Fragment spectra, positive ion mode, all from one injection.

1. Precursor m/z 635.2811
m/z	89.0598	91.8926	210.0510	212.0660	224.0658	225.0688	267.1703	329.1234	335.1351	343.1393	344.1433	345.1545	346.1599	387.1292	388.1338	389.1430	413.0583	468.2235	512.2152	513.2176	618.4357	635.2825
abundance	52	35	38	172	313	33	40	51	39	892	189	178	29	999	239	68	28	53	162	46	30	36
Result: No annotation. Observed at 3.4 min.

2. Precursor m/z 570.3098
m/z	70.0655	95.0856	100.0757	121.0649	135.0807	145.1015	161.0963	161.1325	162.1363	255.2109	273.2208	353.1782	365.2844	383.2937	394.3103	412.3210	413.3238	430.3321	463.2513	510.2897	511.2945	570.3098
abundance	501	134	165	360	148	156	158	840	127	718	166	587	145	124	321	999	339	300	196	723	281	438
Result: Likely formula C29H47NO8S ([M+H]+, ion C29H48NO8S+). Class: Steroids and steroid derivatives. Estimated probability 0.91. Observed at 3.5 min.
Assigned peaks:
  70.0655 C4H8N+
  95.0856 C7H11+
  100.0757 C5H10NO+
  121.0649 C8H9O+
  135.0807 C9H11O+
  145.1015 C11H13+
  161.0963 C11H13O+
  161.1325 C12H17+
  255.2109 C19H27+
  273.2208 C19H29O+
  353.1782 C19H29O4S+
  365.2844 C26H37O+
  394.3103 C27H40NO+
  412.3210 C27H42NO2+
  430.3321 C27H44NO3+
  463.2513 C26H39O5S+
  510.2897 C27H44NO6S+ loss of C2H4O2
  570.3098 precursor

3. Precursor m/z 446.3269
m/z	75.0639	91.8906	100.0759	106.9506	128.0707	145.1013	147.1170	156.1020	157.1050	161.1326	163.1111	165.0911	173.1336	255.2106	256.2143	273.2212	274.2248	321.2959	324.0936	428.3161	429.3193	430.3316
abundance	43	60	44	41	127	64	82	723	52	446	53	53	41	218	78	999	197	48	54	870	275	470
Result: The ion is C27H44NO4+. Class: Steroids and steroid derivatives. Estimated probability 1.00. Observed at 3.6 min.
Assigned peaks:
  100.0759 C5H10NO+
  128.0707 C6H10NO2+
  145.1013 C11H13+
  147.1170 C11H15+
  156.1020 C8H14NO2+
  161.1326 C12H17+
  163.1111 C11H15O+
  165.0911 C10H13O2+
  173.1336 C13H17+
  255.2106 C19H27+
  273.2212 C19H29O+
  428.3161 C27H42NO3+ loss of H2O

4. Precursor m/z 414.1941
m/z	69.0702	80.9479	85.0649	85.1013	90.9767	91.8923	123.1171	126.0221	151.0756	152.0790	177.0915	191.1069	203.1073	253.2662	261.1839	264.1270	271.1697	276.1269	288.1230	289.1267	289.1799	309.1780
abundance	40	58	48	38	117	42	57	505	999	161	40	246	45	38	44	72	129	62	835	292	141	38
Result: Likely formula C20H31NO6S ([M+H]+, ion C20H32NO6S+). Class: Benzopyrans. Estimated probability 0.91. Observed at 3.6 min.
Structure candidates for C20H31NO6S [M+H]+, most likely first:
  Cc1c(O)cc2c(c1C)OC(C)(CCCC(C)C(=O)NCCS(=O)(=O)O)CC2 (in silico), p=0.23
  none of these, p=0.77
Assigned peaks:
  69.0702 C5H9+
  85.0649 C5H9O+
  123.1171 C9H15+
  126.0221 C2H8NO3S+
  151.0756 C9H11O2+
  191.1069 C12H15O2+
  203.1073 C13H15O2+
  264.1270 C11H22NO4S+
  271.1697 C18H23O2+
  276.1269 C12H22NO4S+
  289.1799 C18H25O3+

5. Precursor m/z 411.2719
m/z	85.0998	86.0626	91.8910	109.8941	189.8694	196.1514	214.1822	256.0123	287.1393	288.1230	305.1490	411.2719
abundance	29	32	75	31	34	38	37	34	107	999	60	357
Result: Not annotated. Observed at 3.6 min.

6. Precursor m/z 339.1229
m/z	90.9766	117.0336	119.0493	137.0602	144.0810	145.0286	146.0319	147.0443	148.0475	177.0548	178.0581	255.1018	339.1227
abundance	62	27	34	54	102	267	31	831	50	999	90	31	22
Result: C20H18O5, [M+H]+: Demethoxycurcumin or an isomer (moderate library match). COc1cc(C=CC(=O)CC(=O)C=Cc2ccc(O)cc2)ccc1O. Compound class: Phenylpropanoids and polyketides > Diarylheptanoids. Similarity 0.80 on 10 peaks. Observed at 3.9 min.
Assigned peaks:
  117.0336 C8H5O+
  119.0493 C8H7O+
  137.0602 C8H9O2+
  145.0286 C9H5O2+
  147.0443 C9H7O2+
  177.0548 C10H9O3+
  255.1018 C16H15O3+ loss of C4H4O2
  339.1227 precursor

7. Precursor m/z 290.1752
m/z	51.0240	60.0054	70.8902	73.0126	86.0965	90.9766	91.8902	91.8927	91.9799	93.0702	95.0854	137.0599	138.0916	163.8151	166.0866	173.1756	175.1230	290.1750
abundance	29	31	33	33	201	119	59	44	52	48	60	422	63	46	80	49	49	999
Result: The ion is C17H24NO3+. Estimated probability 0.97. Observed at 3.9 min.
Assigned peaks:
  51.0240 C4H3+
  86.0965 C5H12N+
  93.0702 C7H9+
  95.0854 C7H11+
  137.0599 C8H9O2+
  138.0916 C8H12NO+
  166.0866 C9H12NO2+
  290.1750 precursor

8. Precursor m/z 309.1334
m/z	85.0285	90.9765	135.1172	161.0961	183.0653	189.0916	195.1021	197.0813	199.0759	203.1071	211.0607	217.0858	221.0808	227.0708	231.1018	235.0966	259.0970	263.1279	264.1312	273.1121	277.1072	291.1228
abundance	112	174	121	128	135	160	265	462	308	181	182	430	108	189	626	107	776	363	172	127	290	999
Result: Likely formula C16H20O6 ([M+H]+, ion C16H21O6+). Estimated probability 0.90. Observed at 4.0 min.
Structure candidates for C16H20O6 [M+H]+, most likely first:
  COC1=C(OC)C(=O)C(CCC2(C)CCC(=O)O2)=C(C)C1=O, p=0.30
  COC1=C(OC)C(=O)C(CC=C(C)CCC(=O)O)=C(C)C1=O, p=0.17
  COCC12C(=O)C(OC)=CC(=O)C1CC=C(C)C2CC(=O)O, p=0.09
  C=CCC1=C(C(C)(C)CC(=O)O)C(=O)C(OC)=C(OC)C1=O, p=0.04
  none of these, p=0.40
Assigned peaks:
  85.0285 C4H5O2+
  135.1172 C10H15+
  161.0961 C11H13O+
  183.0653 C9H11O4+
  189.0916 C12H13O2+
  195.1021 C11H15O3+
  197.0813 C10H13O4+
  199.0759 C13H11O2+
  203.1071 C13H15O2+
  211.0607 C10H11O5+ loss of C6H10O
  217.0858 C13H13O3+ loss of C3H8O3
  221.0808 C12H13O4+ loss of C4H8O2
  227.0708 C14H11O3+ loss of C2H10O3
  231.1018 C14H15O3+ loss of C2H6O3
  235.0966 C13H15O4+ loss of C3H6O2
  259.0970 C15H15O4+ loss of CH6O2
  263.1279 C15H19O4+ loss of CH2O2
  273.1121 C16H17O4+ loss of 2 H2O
  277.1072 C15H17O5+ loss of CH4O
  291.1228 C16H19O5+ loss of H2O

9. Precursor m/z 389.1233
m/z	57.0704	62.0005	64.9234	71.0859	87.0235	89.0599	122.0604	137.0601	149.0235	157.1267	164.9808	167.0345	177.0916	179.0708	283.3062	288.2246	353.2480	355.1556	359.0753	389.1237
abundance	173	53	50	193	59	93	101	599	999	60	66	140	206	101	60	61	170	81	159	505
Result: Best ion formula, uncertain: C20H21O8+. Estimated probability 0.54. Observed at 4.0 min.
Assigned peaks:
  57.0704 C4H9+
  71.0859 C5H11+
  89.0599 C4H9O2+
  137.0601 C8H9O2+
  149.0235 C8H5O3+
  167.0345 C8H7O4+
  177.0916 C11H13O2+
  179.0708 C10H11O3+
  389.1237 precursor

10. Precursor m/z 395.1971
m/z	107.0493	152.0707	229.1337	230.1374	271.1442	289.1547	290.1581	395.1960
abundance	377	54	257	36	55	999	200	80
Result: Likely formula C23H26N2O4 ([M+H]+, ion C23H27N2O4+). Estimated probability 0.98. Observed at 4.1 min.
Assigned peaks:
  107.0493 C7H7O+
  152.0707 C8H10NO2+
  229.1337 C14H17N2O+
  271.1442 C16H19N2O2+
  289.1547 C16H21N2O3+
  395.1960 precursor

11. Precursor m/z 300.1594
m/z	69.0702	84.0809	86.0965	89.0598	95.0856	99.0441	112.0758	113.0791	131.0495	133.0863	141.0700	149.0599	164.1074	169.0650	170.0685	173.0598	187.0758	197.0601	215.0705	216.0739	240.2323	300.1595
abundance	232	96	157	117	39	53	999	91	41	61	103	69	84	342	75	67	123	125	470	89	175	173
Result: Likely formula C18H21NO3 ([M+H]+, ion C18H22NO3+). Estimated probability 0.97. Observed at 4.3 min.
Structure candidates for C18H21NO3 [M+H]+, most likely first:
  O=C(C=CC=CC=Cc1ccc(O)c(O)c1)N1CCCCC1, p=0.45
  O=C(CC=CC=Cc1ccc2c(c1)OCO2)N1CCCCC1, p=0.09
  none of these, p=0.46
Assigned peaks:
  69.0702 C5H9+
  84.0809 C5H10N+
  86.0965 C5H12N+
  99.0441 C5H7O2+
  112.0758 C6H10NO+
  131.0495 C9H7O+
  141.0700 C11H9+
  149.0599 C9H9O2+
  164.1074 C10H14NO+
  169.0650 C12H9O+
  173.0598 C11H9O2+
  187.0758 C12H11O2+
  197.0601 C13H9O2+
  215.0705 C13H11O3+ loss of C5H11N
  300.1595 precursor

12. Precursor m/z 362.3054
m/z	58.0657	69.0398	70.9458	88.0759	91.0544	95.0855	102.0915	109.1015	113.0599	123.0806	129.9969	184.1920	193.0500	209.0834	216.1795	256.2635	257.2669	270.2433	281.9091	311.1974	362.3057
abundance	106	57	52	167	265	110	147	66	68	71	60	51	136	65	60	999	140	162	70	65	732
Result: The ion is C23H40NO2+. Estimated probability 0.91. Observed at 4.3 min.
Assigned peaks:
  58.0657 C3H8N+
  88.0759 C4H10NO+
  91.0544 C7H7+
  95.0855 C7H11+
  102.0915 C5H12NO+
  109.1015 C8H13+
  113.0599 C6H9O2+
  123.0806 C8H11O+
  256.2635 C16H34NO+
  270.2433 C16H32NO2+ loss of C7H8
  362.3057 precursor

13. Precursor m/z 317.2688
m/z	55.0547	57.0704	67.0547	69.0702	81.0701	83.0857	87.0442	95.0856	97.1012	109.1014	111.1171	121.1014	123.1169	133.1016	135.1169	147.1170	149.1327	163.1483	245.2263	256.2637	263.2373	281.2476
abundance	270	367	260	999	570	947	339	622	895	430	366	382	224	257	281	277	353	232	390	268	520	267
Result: Likely formula C18H36O4 ([M+H]+, ion C18H37O4+). Class: Fatty Acyls. Estimated probability 0.96. Observed at 4.5 min.
Assigned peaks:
  55.0547 C4H7+
  57.0704 C4H9+
  67.0547 C5H7+
  69.0702 C5H9+
  81.0701 C6H9+
  83.0857 C6H11+
  87.0442 C4H7O2+
  95.0856 C7H11+
  97.1012 C7H13+
  109.1014 C8H13+
  111.1171 C8H15+
  121.1014 C9H13+
  123.1169 C9H15+
  133.1016 C10H13+
  135.1169 C10H15+
  147.1170 C11H15+
  149.1327 C11H17+
  163.1483 C12H19+
  245.2263 C18H29+ loss of H8O4
  263.2373 C18H31O+ loss of 3 H2O
  281.2476 C18H33O2+ loss of 2 H2O

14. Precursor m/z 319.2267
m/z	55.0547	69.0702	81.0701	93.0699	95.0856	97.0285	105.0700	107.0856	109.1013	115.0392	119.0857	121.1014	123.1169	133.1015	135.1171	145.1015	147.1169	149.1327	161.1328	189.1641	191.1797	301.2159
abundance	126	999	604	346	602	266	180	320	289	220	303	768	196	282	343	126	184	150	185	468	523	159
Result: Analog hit: FA 18:3;O | [M+H-H2O]+ | delta +42.0106 | +C2H2O. Ion formula C20H31O3+. The link is tentative. Observed at 4.5 min.
Assigned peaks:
  55.0547 C4H7+
  69.0702 C5H9+
  81.0701 C6H9+
  93.0699 C7H9+
  95.0856 C7H11+
  97.0285 C5H5O2+
  105.0700 C8H9+
  107.0856 C8H11+
  109.1013 C8H13+
  119.0857 C9H11+
  121.1014 C9H13+
  123.1169 C9H15+
  133.1015 C10H13+
  135.1171 C10H15+
  145.1015 C11H13+
  147.1169 C11H15+
  149.1327 C11H17+
  161.1328 C12H17+

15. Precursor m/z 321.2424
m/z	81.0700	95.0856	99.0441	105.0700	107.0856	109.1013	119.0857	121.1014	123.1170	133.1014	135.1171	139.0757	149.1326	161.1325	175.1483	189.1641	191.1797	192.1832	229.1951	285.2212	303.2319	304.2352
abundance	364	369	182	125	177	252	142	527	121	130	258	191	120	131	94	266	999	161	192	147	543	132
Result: Likely formula C20H32O3 ([M+H]+, ion C20H33O3+). Estimated probability 0.84. Observed at 4.6 min.
Assigned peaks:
  81.0700 C6H9+
  95.0856 C7H11+
  99.0441 C5H7O2+
  105.0700 C8H9+
  107.0856 C8H11+
  109.1013 C8H13+
  119.0857 C9H11+
  121.1014 C9H13+
  123.1170 C9H15+
  133.1014 C10H13+
  135.1171 C10H15+
  139.0757 C8H11O2+
  149.1326 C11H17+
  161.1325 C12H17+
  175.1483 C13H19+
  189.1641 C14H21+
  191.1797 C14H23+
  229.1951 C17H25+ loss of C3H8O3
  285.2212 C20H29O+ loss of 2 H2O
  303.2319 C20H31O2+ loss of H2O

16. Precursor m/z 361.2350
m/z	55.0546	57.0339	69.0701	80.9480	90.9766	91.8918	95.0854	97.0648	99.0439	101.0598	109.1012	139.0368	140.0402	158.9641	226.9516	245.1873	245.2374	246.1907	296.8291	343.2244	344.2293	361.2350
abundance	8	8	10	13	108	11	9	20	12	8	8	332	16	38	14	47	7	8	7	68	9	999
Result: Likely formula C20H34O4 ([M+Na]+, ion C20H34NaO4+). Estimated probability 0.95. Observed at 4.6 min.
Assigned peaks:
  97.0648 C6H9O+
  139.0368 C5H8NaO3+
  245.1873 C15H26NaO+
  343.2244 C20H32NaO3+ loss of H2O
  361.2350 precursor

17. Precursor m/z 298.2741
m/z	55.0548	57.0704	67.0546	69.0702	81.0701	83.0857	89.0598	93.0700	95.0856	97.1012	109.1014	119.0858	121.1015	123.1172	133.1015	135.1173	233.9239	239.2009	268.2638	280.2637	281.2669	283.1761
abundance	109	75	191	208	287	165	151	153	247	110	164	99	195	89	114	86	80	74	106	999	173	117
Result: The ion is C18H36NO2+. Estimated probability 1.00. Observed at 4.6 min.
Assigned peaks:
  55.0548 C4H7+
  57.0704 C4H9+
  67.0546 C5H7+
  69.0702 C5H9+
  81.0701 C6H9+
  83.0857 C6H11+
  93.0700 C7H9+
  95.0856 C7H11+
  97.1012 C7H13+
  109.1014 C8H13+
  119.0858 C9H11+
  121.1015 C9H13+
  123.1172 C9H15+
  133.1015 C10H13+
  135.1173 C10H15+
  239.2009 C15H27O2+ loss of C3H9N
  268.2638 C17H34NO+ loss of CH2O
  280.2637 C18H34NO+ loss of H2O

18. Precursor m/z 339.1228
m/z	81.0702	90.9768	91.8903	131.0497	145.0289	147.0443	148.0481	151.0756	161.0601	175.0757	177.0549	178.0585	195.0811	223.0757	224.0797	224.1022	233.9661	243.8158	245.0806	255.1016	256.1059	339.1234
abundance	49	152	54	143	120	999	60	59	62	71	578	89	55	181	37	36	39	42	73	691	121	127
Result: Putatively Demethoxycurcumin (C20H18O5, [M+H]+): COc1cc(C=CC(=O)CC(=O)C=Cc2ccc(O)cc2)ccc1O. Class: Diarylheptanoids. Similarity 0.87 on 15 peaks. Observed at 4.7 min.
Assigned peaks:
  131.0497 C9H7O+
  145.0289 C9H5O2+
  147.0443 C9H7O2+ coumaroyl acylium
  151.0756 C9H11O2+
  161.0601 C10H9O2+
  175.0757 C11H11O2+
  177.0549 C10H9O3+ feruloyl acylium
  195.0811 C14H11O+
  223.0757 C15H11O2+
  245.0806 C14H13O4+ loss of C6H6O
  255.1016 C16H15O3+ loss of C4H4O2
  339.1234 precursor

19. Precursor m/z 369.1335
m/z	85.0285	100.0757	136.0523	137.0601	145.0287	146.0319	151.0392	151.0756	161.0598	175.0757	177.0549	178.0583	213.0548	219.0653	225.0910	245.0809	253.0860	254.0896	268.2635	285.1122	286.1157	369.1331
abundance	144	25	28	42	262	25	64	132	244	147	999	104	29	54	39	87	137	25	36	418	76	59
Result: Level 2: curcumin | C21H20O6 | [M+H]+ | O=C(C=Cc1ccc(O)c(OC)c1)CC(=O)C=Cc1ccc(O)c(OC)c1 The spectrum does not separate it from COc1cc(C=CC(=O)C=C(O)C=Cc2ccc(O)c(OC)c2)ccc1O. Class: Diarylheptanoids. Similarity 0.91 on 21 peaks. Observed at 4.7 min.
Assigned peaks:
  137.0601 C8H9O2+
  145.0287 C9H5O2+
  151.0392 C8H7O3+
  151.0756 C9H11O2+
  161.0598 C10H9O2+
  175.0757 C11H11O2+
  177.0549 C10H9O3+
  213.0548 C13H9O3+
  219.0653 C12H11O4+
  245.0809 C14H13O4+
  253.0860 C16H13O3+
  285.1122 C17H17O4+ loss of C4H4O2
  369.1331 precursor

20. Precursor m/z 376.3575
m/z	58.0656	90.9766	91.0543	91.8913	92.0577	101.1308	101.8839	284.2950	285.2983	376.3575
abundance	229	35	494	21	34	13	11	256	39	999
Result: Likely formula C25H46NO ([M]+, ion C25H46NO+). Class: Benzene and substituted derivatives. Estimated probability 0.97. Observed at 4.7 min.
Structure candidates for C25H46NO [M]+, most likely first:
  C[N+](C)(CCCCCCCCCCCCCCCCO)Cc1ccccc1 (in silico), p=0.18
  none of these, p=0.82
Assigned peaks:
  58.0656 C3H8N+
  91.0543 C7H7+
  284.2950 C18H38NO+ loss of C7H8
  376.3575 precursor

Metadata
Sample origin: Homo sapiens
Instrument: Q Exactive
Preparation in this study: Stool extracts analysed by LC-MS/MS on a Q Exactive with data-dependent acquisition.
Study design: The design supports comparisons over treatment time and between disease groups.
Time: week 2
Material: feces
Clinical group: ulcerative colitis
Title: Untargeted Metabolomics Samples UCSD
